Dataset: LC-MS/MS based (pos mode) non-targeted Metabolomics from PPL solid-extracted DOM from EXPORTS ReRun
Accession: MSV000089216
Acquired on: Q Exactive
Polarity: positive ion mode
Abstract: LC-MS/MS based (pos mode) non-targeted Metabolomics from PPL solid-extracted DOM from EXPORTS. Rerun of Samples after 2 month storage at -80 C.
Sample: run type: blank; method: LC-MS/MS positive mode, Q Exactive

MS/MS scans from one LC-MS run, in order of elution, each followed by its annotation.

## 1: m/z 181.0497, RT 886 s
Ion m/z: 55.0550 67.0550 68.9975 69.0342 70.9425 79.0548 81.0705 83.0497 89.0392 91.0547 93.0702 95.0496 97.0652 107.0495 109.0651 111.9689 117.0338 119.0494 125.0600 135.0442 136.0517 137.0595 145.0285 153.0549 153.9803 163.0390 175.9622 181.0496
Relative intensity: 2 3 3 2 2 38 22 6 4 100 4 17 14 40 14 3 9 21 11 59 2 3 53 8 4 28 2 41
annotation: - [C5H7+ (loss of C4H2O4)] [C3HO2+ (loss of C6H8O2)] [C4H5O+ (loss of C5H4O3)] - [C6H7+ (loss of C3H2O4)] [C6H9+ (loss of C3O4)] [C5H7O+ (loss of C4H2O3)] [C7H5+ (loss of C2H4O4)] [C7H7+ (loss of C2H2O4)] [C7H9+ (loss of C2O4)] [C6H7O+ (loss of C3H2O3)] - [C7H7O+ (loss of C2H2O3)] [C7H9O+ (loss of C2O3)] - [C8H5O+ (loss of CH2O2 + H2O)] - [C7H9O2+ (loss of C2O2)] [C8H7O2+ (loss of CH2O2)] - [C8H9O2+ (loss of CO2)] - [C8H9O3+ (loss of CO)] - [C9H7O3+ (loss of H2O)] - [precursor]
-> Level 3: related to the [M+H]+ ion of Cantharidin, CC12C(=O)OC(=O)C1(C)C1CCC2O1, with -CH4 (-16.0313 Da). Formula C9H8O4, [M+H]+. Treat the relationship as a lead only.

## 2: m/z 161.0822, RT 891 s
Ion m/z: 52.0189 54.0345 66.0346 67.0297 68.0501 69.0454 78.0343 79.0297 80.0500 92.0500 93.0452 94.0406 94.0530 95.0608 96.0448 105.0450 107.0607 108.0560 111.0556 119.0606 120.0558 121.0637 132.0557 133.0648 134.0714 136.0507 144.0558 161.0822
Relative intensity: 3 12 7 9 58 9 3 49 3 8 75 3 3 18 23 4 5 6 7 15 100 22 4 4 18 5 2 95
annotation: - [C3H4N+ (loss of C5H5N3)] [C4H4N+ (loss of C4H5N3)] [C3H3N2+ (loss of C5H6N2)] [C4H6N+ (loss of C4H3N3)] [C3H5N2+ (loss of C5H4N2)] - [C4H3N2+ (loss of C4H6N2)] - [C6H6N+ (loss of C2H3N3)] [C5H5N2+ (loss of C3H4N2)] - - [C5H7N2+ (loss of C3H2N2)] - - [C6H7N2+ (loss of C2H2N2)] [C5H6N3+ (loss of C3H3N)] - [C7H7N2+ (loss of CH2N2)] [C6H6N3+ (loss of C2H3N)] [C6H7N3+•] - - [C7H8N3+ (loss of HCN)] - - [precursor]
-> Ion formula C8H9N4+; adduct and structure open.

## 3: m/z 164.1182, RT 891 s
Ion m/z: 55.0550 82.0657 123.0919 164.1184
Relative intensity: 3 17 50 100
annotation: [C4H7+ (loss of C5H7N3)] [C5H8N+ (loss of C4H6N2)] [C7H11N2+ (loss of C2H3N)] [precursor]
-> Ion formula C9H14N3+; adduct and structure open.

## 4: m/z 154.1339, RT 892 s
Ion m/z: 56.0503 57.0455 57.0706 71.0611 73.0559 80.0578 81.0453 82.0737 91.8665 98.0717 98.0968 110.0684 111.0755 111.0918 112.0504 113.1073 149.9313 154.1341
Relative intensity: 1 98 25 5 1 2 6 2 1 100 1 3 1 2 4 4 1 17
annotation: - [C2H5N2+ (loss of C6H11N)] [C4H9+ (loss of C4H7N3)] [C3H7N2+ (loss of C5H9N)] - - [C4H5N2+ (loss of C4H11N)] - - [C4H8N3+ (loss of C4H8)] - - - - - - - [precursor]
-> Likely formula C8H15N3 ([M+H]+, ion C8H16N3+).

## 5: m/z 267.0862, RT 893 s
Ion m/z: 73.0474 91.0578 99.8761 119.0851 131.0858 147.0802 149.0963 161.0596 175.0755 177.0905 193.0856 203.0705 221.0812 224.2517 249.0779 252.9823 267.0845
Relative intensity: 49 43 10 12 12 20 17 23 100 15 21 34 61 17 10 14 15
annotation: - - - [C9H11+ (loss of C4H4O6)] [C10H11+ (loss of C3H4O6)] [C10H11O+ (loss of C3H4O5)] [C10H13O+ (loss of C3H2O5)] [C10H9O2+ (loss of C3H6O4)] [C11H11O2+ (loss of C2H4O4)] - [C11H13O3+ (loss of C2H2O3)] [C12H11O3+ (loss of CH2O2 + H2O)] [C12H13O4+ (loss of CH2O2)] - - - [precursor]
-> Likely formula C13H14O6 ([M+H]+, ion C13H15O6+).
Chance of each structure for C13H14O6 [M+H]+: CC1=CC(C2CC(=O)OC2O)CC2C(=O)OC(=O)C12 (0.12) | CC1CC2(CC(=O)OC(=O)C2)CC2C(=O)OC(=O)C12 (0.04) | none of these (0.84)

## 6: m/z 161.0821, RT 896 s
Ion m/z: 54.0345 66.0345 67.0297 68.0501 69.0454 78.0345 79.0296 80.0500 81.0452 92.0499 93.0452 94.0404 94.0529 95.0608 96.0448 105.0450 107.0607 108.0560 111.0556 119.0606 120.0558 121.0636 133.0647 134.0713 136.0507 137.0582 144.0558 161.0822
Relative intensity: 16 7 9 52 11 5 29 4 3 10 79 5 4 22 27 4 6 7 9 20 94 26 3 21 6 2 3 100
annotation: [C3H4N+ (loss of C5H5N3)] [C4H4N+ (loss of C4H5N3)] [C3H3N2+ (loss of C5H6N2)] [C4H6N+ (loss of C4H3N3)] [C3H5N2+ (loss of C5H4N2)] [C5H4N+ (loss of C3H5N3)] [C4H3N2+ (loss of C4H6N2)] [C5H6N+ (loss of C3H3N3)] - [C6H6N+ (loss of C2H3N3)] [C5H5N2+ (loss of C3H4N2)] [C4H4N3+ (loss of C4H5N)] - [C5H7N2+ (loss of C3H2N2)] - [C6H5N2+ (loss of C2H4N2)] [C6H7N2+ (loss of C2H2N2)] [C5H6N3+ (loss of C3H3N)] - [C7H7N2+ (loss of CH2N2)] [C6H6N3+ (loss of C2H3N)] [C6H7N3+•] - [C7H8N3+ (loss of HCN)] - - - [precursor]
-> Ion formula C8H9N4+; adduct and structure open.

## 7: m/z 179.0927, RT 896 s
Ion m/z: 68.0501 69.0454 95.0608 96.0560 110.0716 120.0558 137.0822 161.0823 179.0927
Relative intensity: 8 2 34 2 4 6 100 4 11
annotation: [C4H6N+ (loss of C4H5N3O)] - [C5H7N2+ (loss of C3H4N2O)] - - [C6H6N3+ (loss of C2H5NO)] [C6H9N4+ (loss of C2H2O)] - [precursor]
-> Ion formula C8H11N4O+; adduct and structure open.

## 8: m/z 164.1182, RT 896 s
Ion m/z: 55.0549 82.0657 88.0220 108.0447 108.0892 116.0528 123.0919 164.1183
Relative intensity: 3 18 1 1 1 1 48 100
annotation: [C4H7+ (loss of C5H7N3)] [C5H8N+ (loss of C4H6N2)] - - - - [C7H11N2+ (loss of C2H3N)] [precursor]
-> Ion formula C9H14N3+; adduct and structure open.

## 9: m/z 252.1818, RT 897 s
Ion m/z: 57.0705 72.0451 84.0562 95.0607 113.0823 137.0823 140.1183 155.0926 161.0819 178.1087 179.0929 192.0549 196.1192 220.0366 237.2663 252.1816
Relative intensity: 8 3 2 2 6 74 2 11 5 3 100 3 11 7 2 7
annotation: [C4H9+ (loss of C8H13N5O)] - - - [C4H9N4+ (loss of C8H13NO)] [C6H9N4+ (loss of C6H13NO)] - [C6H11N4O+ (loss of C6H11N)] - - [C8H11N4O+ (loss of C4H11N)] - [C8H14N5O+ (loss of C4H8)] - - [precursor]
-> Likely formula C12H21N5O ([M+H]+, ion C12H22N5O+).

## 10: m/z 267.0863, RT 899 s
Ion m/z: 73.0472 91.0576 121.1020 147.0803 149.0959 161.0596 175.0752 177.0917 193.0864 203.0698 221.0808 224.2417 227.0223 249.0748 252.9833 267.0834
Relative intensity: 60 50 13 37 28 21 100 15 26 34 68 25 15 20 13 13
annotation: - - [C9H13+ (loss of C4H2O6)] [C10H11O+ (loss of C3H4O5)] [C10H13O+ (loss of C3H2O5)] [C10H9O2+ (loss of C3H6O4)] [C11H11O2+ (loss of C2H4O4)] [C11H13O2+ (loss of C2H2O4)] [C11H13O3+ (loss of C2H2O3)] - [C12H13O4+ (loss of CH2O2)] - - - - -
-> Likely formula C13H14O6 ([M+H]+, ion C13H15O6+).
Chance of each structure for C13H14O6 [M+H]+: CC1=CC(C2CC(=O)OC2O)CC2C(=O)OC(=O)C12 (0.12) | CC1CC2(CC(=O)OC(=O)C2)CC2C(=O)OC(=O)C12 (0.04) | none of these (0.84)

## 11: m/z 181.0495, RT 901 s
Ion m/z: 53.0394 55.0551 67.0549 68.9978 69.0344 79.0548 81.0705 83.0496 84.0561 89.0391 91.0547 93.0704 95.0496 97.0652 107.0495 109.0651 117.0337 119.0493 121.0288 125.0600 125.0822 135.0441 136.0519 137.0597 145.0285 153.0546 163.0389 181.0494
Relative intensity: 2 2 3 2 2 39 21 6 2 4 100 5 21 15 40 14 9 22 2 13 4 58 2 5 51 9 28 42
annotation: - - [C5H7+ (loss of C4H2O4)] [C3HO2+ (loss of C6H8O2)] [C4H5O+ (loss of C5H4O3)] [C6H7+ (loss of C3H2O4)] [C6H9+ (loss of C3O4)] [C5H7O+ (loss of C4H2O3)] - [C7H5+ (loss of C2H4O4)] [C7H7+ (loss of C2H2O4)] [C7H9+ (loss of C2O4)] [C6H7O+ (loss of C3H2O3)] - [C7H7O+ (loss of C2H2O3)] [C7H9O+ (loss of C2O3)] [C8H5O+ (loss of CH2O2 + H2O)] - [C7H5O2+ (loss of C2H4O2)] [C7H9O2+ (loss of C2O2)] - [C8H7O2+ (loss of CH2O2)] - [C8H9O2+ (loss of CO2)] - [C8H9O3+ (loss of CO)] [C9H7O3+ (loss of H2O)] [precursor]
-> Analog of Cantharidin (CC12C(=O)OC(=O)C1(C)C1CCC2O1); mass difference -16.0313, -CH4. Likely C9H8O4, observed as [M+H]+. Treat the relationship as a lead only.

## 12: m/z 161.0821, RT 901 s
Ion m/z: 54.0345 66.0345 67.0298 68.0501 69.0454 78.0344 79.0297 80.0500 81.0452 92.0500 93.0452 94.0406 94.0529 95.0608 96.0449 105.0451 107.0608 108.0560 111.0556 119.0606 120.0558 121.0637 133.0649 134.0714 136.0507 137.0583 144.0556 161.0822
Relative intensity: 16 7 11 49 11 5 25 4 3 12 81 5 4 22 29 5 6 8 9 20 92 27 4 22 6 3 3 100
annotation: [C3H4N+ (loss of C5H5N3)] [C4H4N+ (loss of C4H5N3)] [C3H3N2+ (loss of C5H6N2)] [C4H6N+ (loss of C4H3N3)] [C3H5N2+ (loss of C5H4N2)] [C5H4N+ (loss of C3H5N3)] [C4H3N2+ (loss of C4H6N2)] [C5H6N+ (loss of C3H3N3)] - [C6H6N+ (loss of C2H3N3)] [C5H5N2+ (loss of C3H4N2)] [C4H4N3+ (loss of C4H5N)] - [C5H7N2+ (loss of C3H2N2)] - [C6H5N2+ (loss of C2H4N2)] [C6H7N2+ (loss of C2H2N2)] [C5H6N3+ (loss of C3H3N)] - [C7H7N2+ (loss of CH2N2)] [C6H6N3+ (loss of C2H3N)] [C6H7N3+•] - [C7H8N3+ (loss of HCN)] - - - [precursor]
-> Ion formula C8H9N4+; adduct and structure open.

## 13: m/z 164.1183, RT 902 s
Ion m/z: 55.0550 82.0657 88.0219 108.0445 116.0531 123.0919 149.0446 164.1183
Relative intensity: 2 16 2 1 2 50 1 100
annotation: - [C5H8N+ (loss of C4H6N2)] - - - [C7H11N2+ (loss of C2H3N)] - [precursor]
-> Ion formula C9H14N3+; adduct and structure open.

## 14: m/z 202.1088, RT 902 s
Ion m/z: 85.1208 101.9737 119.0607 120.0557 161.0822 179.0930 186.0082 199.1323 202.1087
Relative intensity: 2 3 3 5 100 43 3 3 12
annotation: - - - [C6H6N3+ (loss of C4H6N2)] [C8H9N4+ (loss of C2H3N)] - - - [precursor]
-> Ion formula C10H12N5+; adduct and structure open.

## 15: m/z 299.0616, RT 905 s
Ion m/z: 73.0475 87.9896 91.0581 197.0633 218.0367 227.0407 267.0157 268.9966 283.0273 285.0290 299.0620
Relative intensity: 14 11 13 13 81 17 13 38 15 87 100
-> No annotation.

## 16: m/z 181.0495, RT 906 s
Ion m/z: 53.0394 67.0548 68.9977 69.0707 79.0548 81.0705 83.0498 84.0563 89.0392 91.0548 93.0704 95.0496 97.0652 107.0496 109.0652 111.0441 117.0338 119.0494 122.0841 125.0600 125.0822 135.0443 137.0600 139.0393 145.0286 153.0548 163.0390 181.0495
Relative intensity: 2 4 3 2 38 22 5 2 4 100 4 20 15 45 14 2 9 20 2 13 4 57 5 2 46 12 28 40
annotation: - [C5H7+ (loss of C4H2O4)] [C3HO2+ (loss of C6H8O2)] - [C6H7+ (loss of C3H2O4)] [C6H9+ (loss of C3O4)] [C5H7O+ (loss of C4H2O3)] - [C7H5+ (loss of C2H4O4)] [C7H7+ (loss of C2H2O4)] [C7H9+ (loss of C2O4)] [C6H7O+ (loss of C3H2O3)] - [C7H7O+ (loss of C2H2O3)] [C7H9O+ (loss of C2O3)] - [C8H5O+ (loss of CH2O2 + H2O)] - - [C7H9O2+ (loss of C2O2)] - [C8H7O2+ (loss of CH2O2)] [C8H9O2+ (loss of CO2)] - - [C8H9O3+ (loss of CO)] [C9H7O3+ (loss of H2O)] [precursor]
-> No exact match. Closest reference: Cantharidin, CC12C(=O)OC(=O)C1(C)C1CCC2O1 ([M+H]+ 197.0808), shifted by -16.0313 (-CH4). Likely C9H8O4, observed as [M+H]+. The link is tentative.

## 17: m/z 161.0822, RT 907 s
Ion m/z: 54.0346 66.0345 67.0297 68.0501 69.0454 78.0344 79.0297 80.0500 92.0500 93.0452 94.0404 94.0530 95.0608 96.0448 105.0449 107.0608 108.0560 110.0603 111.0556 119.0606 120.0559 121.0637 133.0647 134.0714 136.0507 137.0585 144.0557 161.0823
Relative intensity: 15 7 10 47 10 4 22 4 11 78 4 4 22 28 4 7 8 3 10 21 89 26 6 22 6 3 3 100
annotation: [C3H4N+ (loss of C5H5N3)] [C4H4N+ (loss of C4H5N3)] [C3H3N2+ (loss of C5H6N2)] [C4H6N+ (loss of C4H3N3)] [C3H5N2+ (loss of C5H4N2)] [C5H4N+ (loss of C3H5N3)] [C4H3N2+ (loss of C4H6N2)] [C5H6N+ (loss of C3H3N3)] [C6H6N+ (loss of C2H3N3)] [C5H5N2+ (loss of C3H4N2)] [C4H4N3+ (loss of C4H5N)] - [C5H7N2+ (loss of C3H2N2)] - [C6H5N2+ (loss of C2H4N2)] [C6H7N2+ (loss of C2H2N2)] [C5H6N3+ (loss of C3H3N)] - - [C7H7N2+ (loss of CH2N2)] [C6H6N3+ (loss of C2H3N)] [C6H7N3+•] - [C7H8N3+ (loss of HCN)] - - - [precursor]
-> Ion formula C8H9N4+; adduct and structure open.

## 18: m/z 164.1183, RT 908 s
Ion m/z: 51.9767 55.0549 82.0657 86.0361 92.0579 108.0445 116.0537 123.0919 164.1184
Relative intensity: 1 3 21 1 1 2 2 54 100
annotation: - [C4H7+ (loss of C5H7N3)] [C5H8N+ (loss of C4H6N2)] - - - - [C7H11N2+ (loss of C2H3N)] [precursor]
-> Ion formula C9H14N3+; adduct and structure open.

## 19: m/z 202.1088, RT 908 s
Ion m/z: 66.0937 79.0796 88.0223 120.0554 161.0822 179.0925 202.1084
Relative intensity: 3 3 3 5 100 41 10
annotation: - - - [C6H6N3+ (loss of C4H6N2)] [C8H9N4+ (loss of C2H3N)] - [precursor]
-> Ion formula C10H12N5+; adduct and structure open.

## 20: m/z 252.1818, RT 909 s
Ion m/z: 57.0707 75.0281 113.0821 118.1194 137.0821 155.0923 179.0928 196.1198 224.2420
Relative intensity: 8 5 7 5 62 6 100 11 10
annotation: [C4H9+ (loss of C8H13N5O)] - [C4H9N4+ (loss of C8H13NO)] - [C6H9N4+ (loss of C6H13NO)] [C6H11N4O+ (loss of C6H11N)] [C8H11N4O+ (loss of C4H11N)] [C8H14N5O+ (loss of C4H8)] -
-> Likely formula C12H21N5O ([M+H]+, ion C12H22N5O+).
